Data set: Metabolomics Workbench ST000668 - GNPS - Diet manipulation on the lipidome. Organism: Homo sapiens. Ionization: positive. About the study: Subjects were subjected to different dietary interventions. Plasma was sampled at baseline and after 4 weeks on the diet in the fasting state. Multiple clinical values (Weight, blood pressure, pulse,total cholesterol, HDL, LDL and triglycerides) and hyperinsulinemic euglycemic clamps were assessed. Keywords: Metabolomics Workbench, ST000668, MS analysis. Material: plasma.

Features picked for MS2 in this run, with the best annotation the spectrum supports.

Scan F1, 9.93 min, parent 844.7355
844.734 999 C53H98NO6+ (precursor)
842.721 147
842.032 11
827.710 116 C53H95O6+
825.695 15
823.677 64
809.698 12
601.517 39 C39H69O4+
599.503 183 C39H67O4+
597.486 12
575.502 47 C37H67O4+
573.487 268 C37H65O4+
571.469 25 C37H63O4+
569.455 15
549.486 36 C35H65O4+
547.471 421 C35H63O4+
545.454 68 C35H61O4+
521.455 10
-> Composition C53H98NO6+; not identified further. Class: Glycerolipids.

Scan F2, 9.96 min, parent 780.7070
780.706 999 C48H94NO6+ (precursor)
721.461 33
708.388 24
591.531 30 C38H71O4+
577.529 47
577.505 82 C36H67NO4+•
563.502 137 C36H67O4+
549.483 45
537.494 21
535.469 208 C34H63O4+
521.456 217 C33H61O4+
509.449 111
507.438 127 C32H59O4+
495.437 90
493.338 54
481.424 179 C30H57O4+
184.073 29 C9H12O4+•
183.174 25 C12H23O+
-> Composition C48H94NO6+; not identified further. Class: Glycerolipids.

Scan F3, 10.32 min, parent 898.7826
898.777 999 C57H104NO6+ (precursor)
895.903 71
881.752 927
863.744 147 C57H99O5+
627.531 78 C41H71O4+
625.515 399 C41H69O4+
603.529 539
601.513 877
599.498 955
597.484 63 C39H65O4+
577.515 180 C37H69O4+
575.500 375 C37H67O4+
549.485 33
339.288 80 C21H39O3+
337.272 41 C21H37O3+
265.252 37
263.236 59 C18H31O+
261.221 59 C18H29O+
-> Precursor ion composition C57H104NO6+; no structure assigned.

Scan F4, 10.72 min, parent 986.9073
986.908 538 C63H120NO6+ (precursor)
943.843 335
943.746 12
902.811 150 C57H108NO6+
885.781 32
629.552 33
605.547 160 C39H73O4+
603.532 999 C39H71O4+
601.514 164
577.515 24
102.128 139
-> Ion formula probably C63H120NO6+.

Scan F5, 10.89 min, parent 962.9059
962.906 427 C61H120NO6+ (precursor)
878.814 590 C55H108NO6+
861.783 12
605.548 999 C39H73O4+
603.615 11
579.532 872 C37H71O4+
577.517 931 C37H69O4+
551.499 21
267.266 10
265.251 18
239.236 13
102.128 99
-> Composition C61H120NO6+; not identified further.
